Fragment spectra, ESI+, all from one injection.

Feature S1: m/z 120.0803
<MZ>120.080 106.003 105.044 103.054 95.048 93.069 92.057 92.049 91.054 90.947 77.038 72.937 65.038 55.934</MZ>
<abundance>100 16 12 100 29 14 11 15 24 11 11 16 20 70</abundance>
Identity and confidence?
Ion formula C8H10N+; adduct and structure open. (p = 0.99). Observed at 539 s.
Fragment ions: 120.080 C8H10N+ precursor; 103.054 C8H7+; 93.069 C7H9+; 92.049 C6H6N+; 91.054 C7H7+; 77.038 C6H5+; 65.038 C5H5+

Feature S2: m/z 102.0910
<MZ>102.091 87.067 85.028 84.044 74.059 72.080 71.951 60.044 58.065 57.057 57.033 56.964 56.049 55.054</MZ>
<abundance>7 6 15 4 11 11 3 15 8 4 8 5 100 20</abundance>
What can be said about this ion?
Ion formula C5H12NO+; adduct and structure open. Possibly formed in the source. (p = 1.00). Observed at 539 s.
Fragment ions: 102.091 C5H12NO+ precursor; 74.059 C3H8NO+; 72.080 C4H10N+; 60.044 C2H6NO+; 58.065 C3H8N+; 57.033 C3H5O+; 56.049 C3H6N+; 55.054 C4H7+

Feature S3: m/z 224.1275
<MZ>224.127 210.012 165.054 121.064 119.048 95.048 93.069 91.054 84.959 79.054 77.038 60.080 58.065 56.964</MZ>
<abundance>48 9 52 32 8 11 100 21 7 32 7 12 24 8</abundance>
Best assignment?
Ion formula C12H18NO3+; adduct and structure open. (p = 1.00). Observed at 536 s.
Fragment ions: 224.127 C12H18NO3+ precursor; 165.054 C9H9O3+; 121.064 C8H9O+; 119.048 C8H7O+; 95.048 C6H7O+; 93.069 C7H9+; 91.054 C7H7+; 79.054 C6H7+; 77.038 C6H5+; 60.080 C3H10N+; 58.065 C3H8N+
Chance of each structure for C12H18NO3 [M]+: tyrosine betaine, C[N+](C)(C)C(Cc1ccc(O)cc1)C(=O)O 10%; C[N+](C)(C)CC(OC(=O)O)c1ccccc1 (in silico) 5%; other 85%

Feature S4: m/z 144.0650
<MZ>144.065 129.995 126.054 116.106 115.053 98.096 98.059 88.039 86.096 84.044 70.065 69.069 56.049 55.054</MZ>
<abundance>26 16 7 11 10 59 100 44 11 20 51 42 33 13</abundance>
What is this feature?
Ion formula C6H10NO3+; adduct and structure open. (p = 0.95). Observed at 539 s.
Fragment ions: 144.065 C6H10NO3+ precursor; 126.054 C6H8NO2+; 98.059 C5H8NO+; 88.039 C3H6NO2+; 84.044 C4H6NO+; 70.065 C4H8N+; 69.069 C5H9+; 56.049 C3H6N+; 55.054 C4H7+

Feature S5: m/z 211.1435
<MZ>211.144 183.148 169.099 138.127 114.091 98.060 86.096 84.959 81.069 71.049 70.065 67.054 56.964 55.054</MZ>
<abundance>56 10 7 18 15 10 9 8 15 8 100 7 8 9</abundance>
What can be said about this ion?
C11H18N2O2, [M+H]+: Cyclo(proline-leucine) or an isomer (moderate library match). CC(C)CC1NC(=O)C2CCCN2C1=O. Compound class: Organic acids and derivatives > Carboxylic acids and derivatives. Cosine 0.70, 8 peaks. Observed at 539 s.
Fragment ions: 211.144 C11H19N2O2+ precursor; 183.148 C10H19N2O+; 138.127 C9H16N+; 114.091 C6H12NO+; 98.060 C5H8NO+; 86.096 C5H12N+; 70.065 C4H8N+

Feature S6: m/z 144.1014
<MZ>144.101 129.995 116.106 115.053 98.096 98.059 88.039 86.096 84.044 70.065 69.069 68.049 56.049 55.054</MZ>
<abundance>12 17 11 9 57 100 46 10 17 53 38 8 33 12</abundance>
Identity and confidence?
Ion formula C7H14NO2+; adduct and structure open. Possibly formed in the source. (p = 0.99). Observed at 537 s.
Fragment ions: 144.101 C7H14NO2+ precursor; 116.106 C6H14NO+; 98.096 C6H12N+; 98.059 C5H8NO+; 88.039 C3H6NO2+; 86.096 C5H12N+; 84.044 C4H6NO+; 70.065 C4H8N+; 69.069 C5H9+; 68.049 C4H6N+; 56.049 C3H6N+; 55.054 C4H7+

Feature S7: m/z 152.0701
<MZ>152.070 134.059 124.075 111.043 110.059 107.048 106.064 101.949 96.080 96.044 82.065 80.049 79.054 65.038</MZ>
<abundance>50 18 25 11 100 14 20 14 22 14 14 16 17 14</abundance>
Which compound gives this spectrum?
Ion formula C8H10NO2+; adduct and structure open. (p = 1.00). Observed at 537 s.
Fragment ions: 152.070 C8H10NO2+ precursor; 134.059 C8H8NO+; 124.075 C7H10NO+; 111.043 C6H7O2+; 110.059 C6H8NO+; 107.048 C7H7O+; 106.064 C7H8N+; 96.080 C6H10N+; 96.044 C5H6NO+; 82.065 C5H8N+; 80.049 C5H6N+; 79.054 C6H7+; 65.038 C5H5+

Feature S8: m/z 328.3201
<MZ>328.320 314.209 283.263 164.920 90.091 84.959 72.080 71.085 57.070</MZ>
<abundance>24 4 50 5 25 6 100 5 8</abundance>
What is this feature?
Ion C20H42NO2+, likely [M+H]+ of C20H41NO2; structure open. Likely class: Fatty Acyls. (p = 0.96). Observed at 539 s.
Fragment ions: 328.320 C20H42NO2+ precursor; 90.091 C4H12NO+; 72.080 C4H10N+; 71.085 C5H11+; 57.070 C4H9+
Chance of each structure for C20H41NO2 [M+H]+: 2-(dimethylamino)ethyl hexadecanoate, CCCCCCCCCCCCCCCC(=O)OCCN(C)C 16%; 1-(dimethylamino)ethyl hexadecanoate, CCCCCCCCCCCCCCCC(=O)OC(C)N(C)C 9%; other 75%

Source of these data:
Source: Homo sapiens
Instrument: Orbitrap Fusion Lumos
Study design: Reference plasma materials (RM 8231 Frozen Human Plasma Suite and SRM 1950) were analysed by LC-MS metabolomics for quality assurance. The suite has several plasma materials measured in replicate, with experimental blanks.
Sample: method: C18 HSS T3, positive mode; material: plasma (NIST SRM 1950); extract: cold ethanol protein precipitation
Study: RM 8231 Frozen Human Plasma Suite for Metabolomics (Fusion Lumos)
